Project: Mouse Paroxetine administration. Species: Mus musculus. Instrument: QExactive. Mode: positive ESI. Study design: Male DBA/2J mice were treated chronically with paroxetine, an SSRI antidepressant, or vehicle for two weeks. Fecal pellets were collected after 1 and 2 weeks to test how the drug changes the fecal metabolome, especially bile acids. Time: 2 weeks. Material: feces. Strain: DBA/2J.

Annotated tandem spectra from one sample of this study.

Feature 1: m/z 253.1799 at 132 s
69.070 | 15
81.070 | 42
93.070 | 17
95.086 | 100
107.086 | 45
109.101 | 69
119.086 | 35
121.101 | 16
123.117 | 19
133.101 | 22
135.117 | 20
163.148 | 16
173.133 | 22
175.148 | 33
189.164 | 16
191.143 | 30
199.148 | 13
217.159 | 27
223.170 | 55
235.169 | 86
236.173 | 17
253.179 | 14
Likely formula C15H24O3 ([M+H]+, ion C15H25O3+).
Peak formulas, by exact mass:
m/z 69.070 C5H9+ (C10H16O3 lost)
m/z 81.070 C6H9+ (C9H16O3 lost)
m/z 93.070 C7H9+ (C8H16O3 lost)
m/z 95.086 C7H11+ (C8H14O3 lost)
m/z 107.086 C8H11+ (C7H14O3 lost)
m/z 109.101 C8H13+ (C7H12O3 lost)
m/z 119.086 C9H11+ (C6H14O3 lost)
m/z 121.101 C9H13+ (C6H12O3 lost)
m/z 123.117 C9H15+ (C6H10O3 lost)
m/z 133.101 C10H13+ (C5H12O3 lost)
m/z 135.117 C10H15+ (C5H10O3 lost)
m/z 163.148 C12H19+ (C3H6O3 lost)
m/z 173.133 C13H17+ (C2H8O3 lost)
m/z 175.148 C13H19+ (C2H6O3 lost)
m/z 189.164 C14H21+ (CH2O2 + H2O lost)
m/z 191.143 C13H19O+ (C2H6O2 lost)
m/z 199.148 C15H19+ (3 H2O lost)
m/z 217.159 C15H21O+ (2 H2O lost)
m/z 223.170 C14H23O2+ (CH2O lost)
m/z 235.169 C15H23O2+ (H2O lost)
m/z 253.179 C15H25O3+ precursor

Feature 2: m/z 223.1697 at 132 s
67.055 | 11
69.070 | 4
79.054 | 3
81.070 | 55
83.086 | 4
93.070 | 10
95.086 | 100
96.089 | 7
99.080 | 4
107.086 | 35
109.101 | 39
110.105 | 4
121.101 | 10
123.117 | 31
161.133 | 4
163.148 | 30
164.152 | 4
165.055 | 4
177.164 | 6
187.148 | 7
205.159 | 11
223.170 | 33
Ion formula C14H23O2+; adduct and structure open. May be an in-source fragment of 1.
Peak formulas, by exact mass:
m/z 67.055 C5H7+ (C9H16O2 lost)
m/z 81.070 C6H9+ (C8H14O2 lost)
m/z 93.070 C7H9+ (C7H14O2 lost)
m/z 95.086 C7H11+ (C7H12O2 lost)
m/z 107.086 C8H11+ (C6H12O2 lost)
m/z 109.101 C8H13+ (C6H10O2 lost)
m/z 121.101 C9H13+ (C5H10O2 lost)
m/z 123.117 C9H15+ (C5H8O2 lost)
m/z 163.148 C12H19+ (C2H4O2 lost)
m/z 177.164 C13H21+ (CH2O2 lost)
m/z 187.148 C14H19+ (2 H2O lost)
m/z 205.159 C14H21O+ (H2O lost)
m/z 223.170 C14H23O2+ precursor

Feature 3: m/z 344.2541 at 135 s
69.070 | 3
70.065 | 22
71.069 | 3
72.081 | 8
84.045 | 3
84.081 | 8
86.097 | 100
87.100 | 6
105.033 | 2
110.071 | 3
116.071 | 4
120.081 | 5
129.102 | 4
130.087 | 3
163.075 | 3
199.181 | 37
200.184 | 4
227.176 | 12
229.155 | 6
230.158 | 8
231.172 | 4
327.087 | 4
Likely formula C17H33N3O4 ([M+H]+, ion C17H34N3O4+).
Peak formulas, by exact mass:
m/z 70.065 C4H8N+
m/z 72.081 C4H10N+
m/z 84.081 C5H10N+
m/z 86.097 C5H12N+
m/z 116.071 C5H10NO2+
m/z 199.181 C11H23N2O+ (C6H11NO3 lost)
m/z 227.176 C12H23N2O2+ (C5H11NO2 lost)
m/z 229.155 C11H21N2O3+ (C6H13NO lost)

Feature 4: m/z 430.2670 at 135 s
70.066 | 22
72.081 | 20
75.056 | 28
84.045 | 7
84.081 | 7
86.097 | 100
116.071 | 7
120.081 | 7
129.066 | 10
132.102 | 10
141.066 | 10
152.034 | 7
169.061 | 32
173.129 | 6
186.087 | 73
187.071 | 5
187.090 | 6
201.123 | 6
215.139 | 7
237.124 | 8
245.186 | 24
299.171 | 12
Likely formula C19H35N5O6 ([M+H]+, ion C19H36N5O6+).
Peak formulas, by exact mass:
m/z 70.066 C4H8N+
m/z 72.081 C4H10N+
m/z 75.056 C2H7N2O+
m/z 84.045 C4H6NO+
m/z 84.081 C5H10N+
m/z 86.097 C5H12N+
m/z 116.071 C5H10NO2+
m/z 129.066 C5H9N2O2+
m/z 132.102 C6H14NO2+
m/z 141.066 C6H9N2O2+
m/z 152.034 C7H6NO3+
m/z 169.061 C7H9N2O3+
m/z 173.129 C8H17N2O2+
m/z 186.087 C7H12N3O3+
m/z 187.071 C7H11N2O4+
m/z 201.123 C9H17N2O3+
m/z 215.139 C10H19N2O3+
m/z 237.124 C12H17N2O3+ (C7H19N3O3 lost)
m/z 245.186 C12H25N2O3+ (C7H11N3O3 lost)
m/z 299.171 C13H23N4O4+ (C6H13NO2 lost)

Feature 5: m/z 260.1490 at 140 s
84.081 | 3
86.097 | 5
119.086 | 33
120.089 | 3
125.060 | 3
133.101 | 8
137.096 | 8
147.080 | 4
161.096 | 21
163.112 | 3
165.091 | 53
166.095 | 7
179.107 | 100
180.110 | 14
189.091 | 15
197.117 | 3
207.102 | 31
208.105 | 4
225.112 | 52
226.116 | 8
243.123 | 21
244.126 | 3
Ion formula C12H22NO5+; adduct and structure open.
Peak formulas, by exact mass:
m/z 119.086 C9H11+ (C3H11NO5 lost)
m/z 133.101 C10H13+ (C2H9NO5 lost)
m/z 137.096 C9H13O+ (C3H9NO4 lost)
m/z 147.080 C10H11O+ (C2H11NO4 lost)
m/z 161.096 C11H13O+ (CH9NO4 lost)
m/z 165.091 C10H13O2+ (C2H9NO3 lost)
m/z 179.107 C11H15O2+ (CH7NO3 lost)
m/z 189.091 C12H13O2+ (H9NO3 lost)
m/z 207.102 C12H15O3+ (2 H2O + NH3 lost)
m/z 225.112 C12H17O4+ (H2O + NH3 lost)
m/z 243.123 C12H19O5+ (NH3 lost)

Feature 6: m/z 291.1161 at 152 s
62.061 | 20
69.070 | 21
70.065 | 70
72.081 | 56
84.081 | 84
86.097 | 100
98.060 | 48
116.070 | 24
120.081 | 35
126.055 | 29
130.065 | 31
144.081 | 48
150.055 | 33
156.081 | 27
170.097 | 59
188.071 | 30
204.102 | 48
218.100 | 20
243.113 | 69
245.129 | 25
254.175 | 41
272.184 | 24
Likely formula C15H18N2O2S ([M+H]+, ion C15H19N2O2S+).
Peak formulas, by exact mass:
m/z 62.061 C2H8NO+
m/z 69.070 C5H9+
m/z 70.065 C4H8N+
m/z 72.081 C4H10N+
m/z 84.081 C5H10N+
m/z 86.097 C5H12N+
m/z 98.060 C5H8NO+ (C10H11NOS lost)
m/z 116.070 C5H10NO2+ (C10H9NS lost)
m/z 126.055 C6H8NO2+ (C9H11NS lost)
m/z 130.065 C9H8N+ (C6H11NO2S lost)
m/z 144.081 C10H10N+ (C5H9NO2S lost)
m/z 150.055 C8H8NO2+ (C7H11NS lost)
m/z 156.081 C11H10N+ (C4H9NO2S lost)
m/z 170.097 C12H12N+ (C3H7NO2S lost)
m/z 188.071 C11H10NO2+ (C4H9NS lost)
m/z 204.102 C12H14NO2+ (C3H5NS lost)
m/z 218.100 C13H16NS+ (C2H3NO2 lost)
m/z 243.113 C14H15N2O2+ (CH4S lost)
m/z 245.129 C14H17N2O2+ (CH2S lost)

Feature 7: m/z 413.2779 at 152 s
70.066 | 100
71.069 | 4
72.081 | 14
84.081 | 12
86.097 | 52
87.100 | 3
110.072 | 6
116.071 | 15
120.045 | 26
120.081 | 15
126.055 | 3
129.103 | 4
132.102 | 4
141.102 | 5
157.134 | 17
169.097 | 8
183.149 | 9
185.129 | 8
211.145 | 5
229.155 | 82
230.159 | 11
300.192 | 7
Likely formula C20H36N4O5 ([M+H]+, ion C20H37N4O5+).
Peak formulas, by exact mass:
m/z 70.066 C4H8N+
m/z 72.081 C4H10N+
m/z 84.081 C5H10N+
m/z 86.097 C5H12N+
m/z 110.072 C5H8N3+
m/z 116.071 C5H10NO2+
m/z 120.045 C7H6NO+
m/z 132.102 C6H14NO2+
m/z 141.102 C7H13N2O+
m/z 157.134 C8H17N2O+
m/z 169.097 C8H13N2O2+
m/z 183.149 C10H19N2O+
m/z 185.129 C9H17N2O2+
m/z 211.145 C11H19N2O2+
m/z 229.155 C11H21N2O3+ (C9H16N2O2 lost)
m/z 300.192 C14H26N3O4+ (C6H11NO lost)

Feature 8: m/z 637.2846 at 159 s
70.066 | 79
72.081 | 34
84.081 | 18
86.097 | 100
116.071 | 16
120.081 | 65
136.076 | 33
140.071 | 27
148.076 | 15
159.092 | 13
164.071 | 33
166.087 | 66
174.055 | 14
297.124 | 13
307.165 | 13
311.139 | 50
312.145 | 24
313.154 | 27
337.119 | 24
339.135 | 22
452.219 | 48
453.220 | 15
Likely formula C33H40N4O9 ([M+H]+, ion C33H41N4O9+). Likely class: Tetrapyrroles and derivatives.
Peak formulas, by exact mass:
m/z 70.066 C4H8N+
m/z 72.081 C4H10N+
m/z 84.081 C5H10N+
m/z 86.097 C5H12N+
m/z 116.071 C5H10NO2+
m/z 136.076 C8H10NO+
m/z 140.071 C7H10NO2+
m/z 148.076 C9H10NO+
m/z 159.092 C10H11N2+
m/z 164.071 C9H10NO2+
m/z 166.087 C9H12NO2+
m/z 174.055 C10H8NO2+
m/z 297.124 C17H17N2O3+
m/z 307.165 C16H23N2O4+
m/z 311.139 C18H19N2O3+
m/z 313.154 C18H21N2O3+
m/z 337.119 C19H17N2O4+
m/z 339.135 C19H19N2O4+
m/z 452.219 C25H30N3O5+ (C8H11NO4 lost)

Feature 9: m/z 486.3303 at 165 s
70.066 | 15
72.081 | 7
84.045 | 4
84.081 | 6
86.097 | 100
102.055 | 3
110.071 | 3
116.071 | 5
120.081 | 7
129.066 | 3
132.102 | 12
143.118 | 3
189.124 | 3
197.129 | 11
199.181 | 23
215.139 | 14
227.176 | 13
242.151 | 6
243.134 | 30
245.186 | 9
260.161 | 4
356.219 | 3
Ion formula C23H44N5O6+; adduct and structure open.
Peak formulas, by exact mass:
m/z 70.066 C4H8N+
m/z 72.081 C4H10N+
m/z 84.081 C5H10N+
m/z 86.097 C5H12N+
m/z 116.071 C5H10NO2+
m/z 132.102 C6H14NO2+
m/z 197.129 C10H17N2O2+
m/z 199.181 C11H23N2O+
m/z 215.139 C10H19N2O3+
m/z 227.176 C12H23N2O2+
m/z 242.151 C11H20N3O3+
m/z 243.134 C11H19N2O4+
m/z 245.186 C12H25N2O3+
m/z 260.161 C11H22N3O4+

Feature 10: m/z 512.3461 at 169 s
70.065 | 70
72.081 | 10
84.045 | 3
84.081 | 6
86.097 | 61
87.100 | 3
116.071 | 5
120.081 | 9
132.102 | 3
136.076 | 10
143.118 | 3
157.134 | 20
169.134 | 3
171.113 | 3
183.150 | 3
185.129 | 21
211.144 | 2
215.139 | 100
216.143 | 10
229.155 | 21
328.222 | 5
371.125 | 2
Likely formula C25H45N5O6 ([M+H]+, ion C25H46N5O6+).
Peak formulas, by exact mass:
m/z 70.065 C4H8N+
m/z 72.081 C4H10N+
m/z 84.081 C5H10N+
m/z 86.097 C5H12N+
m/z 116.071 C5H10NO2+
m/z 136.076 C8H10NO+
m/z 157.134 C8H17N2O+
m/z 185.129 C9H17N2O2+
m/z 215.139 C10H19N2O3+
m/z 229.155 C11H21N2O3+
m/z 328.222 C16H30N3O4+ (C9H16N2O2 lost)

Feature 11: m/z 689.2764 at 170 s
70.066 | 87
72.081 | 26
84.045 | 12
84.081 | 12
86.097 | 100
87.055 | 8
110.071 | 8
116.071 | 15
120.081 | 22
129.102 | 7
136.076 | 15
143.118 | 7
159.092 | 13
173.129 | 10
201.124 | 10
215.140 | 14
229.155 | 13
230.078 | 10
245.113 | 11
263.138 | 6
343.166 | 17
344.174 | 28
The ion is best explained as C22H49N4O18S+.
Peak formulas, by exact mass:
m/z 70.066 C4H8N+
m/z 72.081 C4H10N+
m/z 84.045 C4H6NO+
m/z 84.081 C5H10N+
m/z 86.097 C5H12N+
m/z 87.055 C3H7N2O+
m/z 110.071 C5H8N3+
m/z 116.071 C5H10NO2+
m/z 136.076 C8H10NO+
m/z 143.118 C7H15N2O+
m/z 159.092 C10H11N2+
m/z 173.129 C8H17N2O2+
m/z 201.124 C9H17N2O3+
m/z 215.140 C10H19N2O3+
m/z 229.155 C11H21N2O3+
m/z 230.078 C8H12N3O5+
m/z 245.113 C10H17N2O5+
m/z 263.138 C14H19N2O3+
m/z 344.174 C13H30NO7S+

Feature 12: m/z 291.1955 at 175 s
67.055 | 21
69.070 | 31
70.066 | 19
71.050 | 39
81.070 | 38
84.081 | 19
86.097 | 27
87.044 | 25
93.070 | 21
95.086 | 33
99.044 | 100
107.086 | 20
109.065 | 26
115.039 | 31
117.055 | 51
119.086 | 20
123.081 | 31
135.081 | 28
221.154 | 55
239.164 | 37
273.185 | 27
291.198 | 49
Level 4: C18H27O3+.
Peak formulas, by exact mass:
m/z 67.055 C5H7+
m/z 69.070 C5H9+
m/z 71.050 C4H7O+
m/z 81.070 C6H9+
m/z 87.044 C4H7O2+
m/z 93.070 C7H9+ (C11H18O3 lost)
m/z 95.086 C7H11+ (C11H16O3 lost)
m/z 99.044 C5H7O2+ (C13H20O lost)
m/z 107.086 C8H11+ (C10H16O3 lost)
m/z 109.065 C7H9O+ (C11H18O2 lost)
m/z 115.039 C5H7O3+ (C13H20 lost)
m/z 117.055 C5H9O3+ (C13H18 lost)
m/z 119.086 C9H11+ (C9H16O3 lost)
m/z 123.081 C8H11O+ (C10H16O2 lost)
m/z 135.081 C9H11O+ (C9H16O2 lost)
m/z 221.154 C14H21O2+ (C4H6O lost)
m/z 239.164 C14H23O3+ (C4H4 lost)
m/z 273.185 C18H25O2+ (H2O lost)
m/z 291.198 C18H27O3+ precursor
